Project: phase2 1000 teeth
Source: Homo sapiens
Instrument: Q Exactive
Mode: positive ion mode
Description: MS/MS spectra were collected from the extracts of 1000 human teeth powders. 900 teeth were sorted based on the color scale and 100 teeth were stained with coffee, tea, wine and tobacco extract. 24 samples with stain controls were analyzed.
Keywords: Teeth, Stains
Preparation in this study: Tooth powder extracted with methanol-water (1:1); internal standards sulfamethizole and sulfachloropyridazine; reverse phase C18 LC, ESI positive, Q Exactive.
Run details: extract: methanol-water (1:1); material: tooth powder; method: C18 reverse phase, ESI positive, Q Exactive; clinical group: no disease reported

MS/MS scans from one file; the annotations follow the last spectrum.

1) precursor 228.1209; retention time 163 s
105.033 (272) C7H5O+,
149.058 (999) C9H9O2+ loss of C2H9NO2,
156.137 (345) C9H18NO+ loss of C2O3,
183.147 (331),
193.121 (42)
2) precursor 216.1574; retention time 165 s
79.054 (20) C6H7+,
81.069 (51) C6H9+,
93.069 (74) C7H9+,
95.085 (53) C7H11+,
97.064 (69) C6H9O+,
100.075 (24) C5H10NO+,
107.085 (87) C8H11+,
109.100 (28) C8H13+,
111.080 (28) C7H11O+,
111.116 (29) C8H15+,
114.090 (25),
119.085 (22),
121.100 (125),
135.116 (304) C10H15+ loss of CH7NO3,
141.090 (23),
145.100 (46),
152.142 (232) C10H18N+ loss of CH2O2 + H2O,
153.126 (166) C10H17O+ loss of CH5NO2,
163.110 (194) C11H15O+ loss of 2 H2O + NH3,
170.152 (87) C10H20NO+ loss of CH2O2,
180.137 (59) C11H18NO+ loss of 2 H2O,
181.121 (286) C11H17O2+ loss of H2O + NH3,
198.147 (999) C11H20NO2+ loss of H2O,
199.131 (69) C11H19O3+ loss of NH3,
216.157 (30) precursor
3) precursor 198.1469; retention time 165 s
79.054 (136) C6H7+,
81.069 (157) C6H9+,
82.064 (20),
83.049 (34) C5H7O+,
83.085 (77) C6H11+,
85.064 (45) C5H9O+,
86.060 (64) C4H8NO+,
93.069 (234) C7H9+,
95.085 (136) C7H11+,
96.080 (39) C6H10N+,
97.064 (213) C6H9O+,
100.075 (92) C5H10NO+ loss of C6H10O,
107.084 (306) C8H11+ loss of C3H9NO2,
109.100 (94) C8H13+ loss of C3H7NO2,
111.079 (89) C7H11O+ loss of C4H9NO,
111.116 (99) C8H15+ loss of C3H5NO2,
114.090 (77) C6H12NO+ loss of C5H8O,
121.100 (83) C9H13+ loss of C2H7NO2,
128.143 (21),
135.116 (819) C10H15+ loss of CH5NO2,
145.100 (91) C11H13+ loss of 2 H2O + NH3,
152.142 (659) C10H18N+ loss of CH2O2,
153.126 (270) C10H17O+ loss of CH3NO,
163.110 (58) C11H15O+ loss of H2O + NH3,
170.152 (127) C10H20NO+ loss of CO,
180.136 (118) C11H18NO+ loss of H2O,
181.121 (37) C11H17O2+ loss of NH3,
198.147 (999) precursor
4) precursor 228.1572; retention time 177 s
81.069 (111) C6H9+,
83.012 (77) C4H3O2+,
93.069 (79) C7H9+,
95.048 (55) C6H7O+,
95.085 (100) C7H11+,
97.064 (47) C6H9O+,
98.059 (56) C5H8NO+,
99.043 (162) C5H7O2+,
100.038 (452) C4H6NO2+,
100.075 (69) C5H10NO+,
105.069 (84) C8H9+,
107.085 (316) C8H11+,
109.064 (77) C7H9O+,
109.100 (235) C8H13+,
112.075 (49) C6H10NO+,
113.059 (115) C6H9O2+,
114.090 (533) C6H12NO+,
119.084 (66) C9H11+,
121.100 (192) C9H13+,
123.079 (69) C8H11O+,
123.116 (452) C9H15+,
126.090 (60) C7H12NO+,
135.079 (84) C9H11O+ loss of C3H11NO2,
137.131 (157) C10H17+ loss of C2H5NO3,
147.115 (583) C11H15+ loss of CH7NO3,
149.095 (74) C10H13O+ loss of C2H9NO2,
151.110 (96) C10H15O+ loss of C2H7NO2,
164.142 (371) C11H18N+ loss of CH2O2 + H2O,
165.126 (840) C11H17O+ loss of CH5NO2,
175.110 (145) C12H15O+ loss of 2 H2O + NH3,
182.152 (999) C11H20NO+ loss of CH2O2,
183.136 (183) C11H19O2+ loss of CH3NO,
193.121 (634) C12H17O2+ loss of H2O + NH3,
210.147 (163) C12H20NO2+ loss of H2O,
211.131 (198) C12H19O3+ loss of NH3,
228.157 (47) precursor
5) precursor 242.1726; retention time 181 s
81.069 (183) C6H9+,
83.085 (64) C6H11+,
91.054 (36),
93.069 (51) C7H9+,
95.085 (218) C7H11+,
97.064 (34),
105.069 (106) C8H9+,
113.095 (28),
119.085 (169) C9H11+,
121.100 (72) C9H13+,
123.079 (156) C8H11O+,
128.988 (31),
133.100 (68) C10H13+,
135.116 (68) C10H15+,
137.131 (123) C10H17+,
147.116 (135) C11H15+ loss of C2H9NO3,
161.131 (999) C12H17+ loss of CH7NO3,
171.115 (197) C13H15+ loss of H9NO3,
179.142 (568) C12H19O+ loss of CH5NO2,
189.125 (379) C13H17O+ loss of 2 H2O + NH3,
200.104 (30),
207.136 (368) C13H19O2+ loss of H2O + NH3,
224.163 (360) C13H22NO2+ loss of H2O,
225.146 (263) C13H21O3+ loss of NH3,
242.173 (266) precursor
6) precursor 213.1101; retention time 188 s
81.069 (53) C6H9+,
83.085 (102) C6H11+,
85.064 (86) C5H9O+,
88.075 (78),
93.069 (105) C7H9+,
95.085 (94) C7H11+,
99.079 (26),
107.085 (150) C8H11+,
109.100 (306) C8H13+,
111.043 (30),
111.079 (205) C7H11O+,
119.084 (171) C9H11+ loss of C2H6O4,
121.100 (600) C9H13+ loss of C2H4O4,
125.131 (31),
135.079 (21),
135.116 (164) C10H15+ loss of CH2O4,
137.095 (999) C9H13O+ loss of C2H4O3,
139.074 (52) C8H11O2+ loss of C3H6O2,
149.131 (462),
153.090 (332) C9H13O2+ loss of C2H4O2,
153.126 (102),
155.105 (51) C9H15O2+ loss of C2H2O2,
159.115 (82),
163.074 (41) C10H11O2+ loss of CH6O2,
167.142 (48),
177.126 (472),
181.084 (403) C10H13O3+ loss of CH4O,
195.136 (521),
213.111 (181) precursor
7) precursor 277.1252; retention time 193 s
105.017 (86) C3H5O4+,
129.017 (75) C5H5O4+,
133.048 (130) C5H9O4+,
157.048 (999) C7H9O4+,
203.089 (36),
245.163 (146)
8) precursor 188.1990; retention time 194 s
76.075 (999) C3H10NO+,
79.054 (23),
102.993 (20),
153.089 (29),
188.199 (600) precursor
9) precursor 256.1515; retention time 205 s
84.959 (29),
98.059 (22),
105.033 (363) C7H5O+,
163.074 (999) C10H11O2+ loss of C3H11NO2,
176.937 (88),
204.932 (104),
221.151 (82),
228.083 (30),
232.927 (136),
250.936 (126)
10) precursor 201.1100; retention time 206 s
79.054 (35),
80.947 (22),
81.069 (329) C6H9+,
85.064 (465) C5H9O+,
95.085 (23),
99.079 (28),
109.064 (369) C7H9O+ loss of C3H8O3,
113.095 (90) C7H13O+ loss of C3H4O3,
128.142 (30),
131.973 (34),
141.090 (999) C8H13O2+ loss of C2H4O2,
169.084 (233) C9H13O3+ loss of CH4O,
201.112 (173) precursor
11) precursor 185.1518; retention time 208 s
79.054 (79) C6H7+,
81.069 (283) C6H9+,
83.085 (146) C6H11+,
84.959 (426),
85.064 (252) C5H9O+,
93.069 (383) C7H9+ loss of C4H12O2,
95.085 (88) C7H11+ loss of C4H10O2,
97.064 (31),
97.100 (82) C7H13+ loss of C4H8O2,
99.080 (36),
102.969 (127),
107.085 (374) C8H11+ loss of C3H10O2,
109.100 (999) C8H13+ loss of C3H8O2,
111.079 (41) C7H11O+ loss of C4H10O,
116.971 (26),
120.980 (77),
121.100 (223) C9H13+ loss of C2H8O2,
123.116 (169) C9H15+ loss of C2H6O2,
125.095 (38),
134.011 (33),
142.158 (37),
143.996 (91),
149.131 (472) C11H17+ loss of 2 H2O,
162.006 (117),
167.141 (69) C11H19O+ loss of H2O,
185.152 (635) precursor
12) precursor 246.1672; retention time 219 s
81.069 (28),
93.069 (23),
97.064 (169) C6H9O+,
109.100 (36),
113.059 (21),
115.074 (999) C6H11O2+,
119.084 (122) C9H11+,
123.116 (41) C9H15+,
133.100 (78) C10H13+,
151.111 (217) C10H15O+ loss of C2H9NO3,
161.095 (49) C11H13O+ loss of CH11NO3,
179.105 (174) C11H15O2+ loss of CH9NO2,
183.136 (77) C11H19O2+ loss of CH5NO2,
193.121 (43) C12H17O2+ loss of 2 H2O + NH3,
193.157 (25),
197.116 (43) C11H17O3+ loss of CH7NO,
211.131 (514) C12H19O3+ loss of H2O + NH3,
229.142 (255) C12H21O4+ loss of NH3
13) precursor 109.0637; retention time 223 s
79.054 (77) C6H7+ loss of CH2O,
81.069 (259) C6H9+ loss of CO,
82.064 (10),
86.006 (47),
91.053 (150) C7H7+ loss of H2O,
94.040 (143) C6H6O+•,
95.011 (13),
107.048 (103),
109.064 (999) precursor
14) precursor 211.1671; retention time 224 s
79.054 (43) C6H7+,
80.947 (194),
81.069 (454) C6H9+,
83.085 (294) C6H11+,
85.064 (85) C5H9O+,
86.060 (39),
86.096 (98),
91.053 (89) C7H7+,
93.069 (218) C7H9+,
95.085 (775) C7H11+,
97.064 (137) C6H9O+,
97.100 (220) C7H13+,
98.059 (38),
105.033 (139),
105.069 (171) C8H9+,
107.085 (135) C8H11+,
109.064 (999) C7H9O+,
109.100 (577) C8H13+,
111.079 (98) C7H11O+,
119.085 (277),
121.100 (101) C9H13+ loss of C4H10O2,
123.079 (114) C8H11O+ loss of C5H12O,
133.100 (265) C10H13+ loss of C3H10O2,
135.115 (141) C10H15+ loss of C3H8O2,
137.095 (92) C9H13O+ loss of C4H10O,
147.115 (148) C11H15+ loss of C2H8O2,
149.059 (220),
149.131 (116) C11H17+ loss of C2H6O2,
151.110 (372) C10H15O+ loss of C3H8O,
151.147 (133) C11H19+ loss of C2H4O2,
152.069 (370),
175.147 (619) C13H19+ loss of 2 H2O,
193.121 (36),
193.157 (350) C13H21O+ loss of H2O,
194.116 (97),
211.167 (404) precursor
15) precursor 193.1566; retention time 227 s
79.054 (60) C6H7+,
81.069 (278) C6H9+,
83.049 (40) C5H7O+,
83.085 (30),
85.064 (33) C5H9O+,
86.060 (25),
89.896 (29),
91.054 (67) C7H7+,
93.069 (213) C7H9+,
95.085 (392) C7H11+ loss of C6H10O,
97.064 (39) C6H9O+ loss of C7H12,
105.069 (190) C8H9+ loss of C5H12O,
107.084 (193) C8H11+ loss of C5H10O,
107.959 (149),
109.064 (35) C7H9O+ loss of C6H12,
109.100 (192) C8H13+ loss of C5H8O,
111.079 (52) C7H11O+ loss of C6H10,
119.084 (275) C9H11+ loss of C4H10O,
120.051 (52),
121.100 (120) C9H13+ loss of C4H8O,
123.079 (31),
128.995 (30),
133.063 (47),
133.100 (291) C10H13+ loss of C3H8O,
135.115 (191) C10H15+ loss of C3H6O,
136.886 (27),
137.095 (127) C9H13O+ loss of C4H8,
147.116 (220) C11H15+ loss of C2H6O,
149.131 (177) C11H17+ loss of C2H4O,
165.089 (34),
175.110 (44),
175.146 (819) C13H19+ loss of H2O,
193.156 (999) precursor
16) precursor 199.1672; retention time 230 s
79.054 (105) C6H7+,
81.069 (734) C6H9+,
83.049 (27),
83.085 (108) C6H11+,
85.064 (133) C5H9O+,
91.054 (22),
93.069 (341) C7H9+,
95.085 (296) C7H11+,
97.064 (29),
97.101 (55) C7H13+,
99.080 (92) C6H11O+,
100.075 (70),
107.085 (844) C8H11+ loss of C4H12O2,
109.100 (80) C8H13+ loss of C4H10O2,
111.079 (37),
121.100 (661) C9H13+ loss of C3H10O2,
123.116 (513) C9H15+ loss of C3H8O2,
125.095 (81) C8H13O+ loss of C4H10O,
135.116 (194) C10H15+ loss of C2H8O2,
137.131 (31),
139.110 (60) C9H15O+ loss of C3H8O,
158.153 (72),
163.147 (999) C12H19+ loss of 2 H2O,
181.157 (78) C12H21O+ loss of H2O,
199.166 (50) precursor
17) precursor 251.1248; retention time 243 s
81.069 (132) C6H9+,
83.049 (267) C5H7O+,
85.064 (33) C5H9O+,
93.069 (48) C7H9+,
95.085 (140) C7H11+,
105.069 (53) C8H9+,
107.085 (53) C8H11+,
109.100 (69) C8H13+,
111.079 (48) C7H11O+,
119.084 (62) C9H11+,
121.100 (73) C9H13+,
123.079 (132) C8H11O+,
123.116 (40) C9H15+,
133.100 (32) C10H13+,
135.079 (53) C9H11O+,
135.116 (54) C10H15+,
137.094 (38) C9H13O+,
147.116 (36) C11H15+,
151.074 (204) C9H11O2+,
173.131 (41) C13H17+ loss of CH2O4,
191.141 (36),
191.177 (35),
213.110 (134) C11H17O4+ loss of C3H2,
215.178 (62),
233.188 (54),
251.125 (999) precursor
18) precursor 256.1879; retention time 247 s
89.059 (131),
105.069 (999) C8H9+,
117.090 (32),
135.100 (595) C6H15O3+

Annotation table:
1 (228.1209): Composition C11H18NO4+; not identified further. Class: Benzene and substituted derivatives.
2 (216.1574): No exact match. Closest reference: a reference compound, CCCC(C)CC(CN)CC(=O)O ([M+H]+ 188.1645), shifted by +27.9949 (+CO). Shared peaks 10, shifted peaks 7. Likely C11H21NO3, observed as [M+H]+. The scaffold is a hypothesis.
3 (198.1469): Composition C11H20NO2+; not identified further. Estimated probability 1.00.
4 (228.1572): Composition C12H22NO3+; not identified further.
5 (242.1726): Composition C13H24NO3+; not identified further. Estimated probability 0.99.
6 (213.1101): Composition C11H17O4+; not identified further. Estimated probability 0.93.
7 (277.1252): Triethyl citrate, CCOC(=O)CC(O)(CC(=O)OCC)C(=O)OCC; C12H20O7, [M+H]+. No standard was run. Class: Carboxylic acids and derivatives.
Candidates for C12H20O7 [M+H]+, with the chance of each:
Triethyl citrate, CCOC(=O)CC(O)(CC(=O)OCC)C(=O)OCC 92%
other 8%
8 (188.1990): Ion C11H26NO+, likely [M+H]+ of C11H25NO; structure open. Class: Organonitrogen compounds.
Candidates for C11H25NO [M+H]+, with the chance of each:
CCCCC(CC)COCCCN 49%
other 51%
9 (256.1515): Composition C13H22NO4+; not identified further. Another ion of the same compound would help confirm this. Estimated probability 0.92.
10 (201.1100): Composition C10H17O4+; not identified further.
11 (185.1518): Ion C11H21O2+, likely [M+H]+ of C11H20O2; structure open.
12 (246.1672): Composition C12H24NO4+; not identified further. Estimated probability 1.00.
13 (109.0637): Composition C7H9O+; not identified further. Class: Phenols. Estimated probability 1.00.
14 (211.1671): Composition C13H23O2+; not identified further. Estimated probability 1.00.
15 (193.1566): Composition C13H21O+; not identified further. May be an in-source fragment. Estimated probability 1.00.
16 (199.1672): Composition C12H23O2+; not identified further.
17 (251.1248): Composition C14H19O4+; not identified further. Estimated probability 1.00.
18 (256.1879): Ion C14H26NO3+, likely [M+NH4]+ of C14H22O3; structure open. Estimated probability 0.93.
Candidates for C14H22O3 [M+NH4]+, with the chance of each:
CCOCCOCCOC(C)c1ccccc1 (in silico) 15%
other 85%
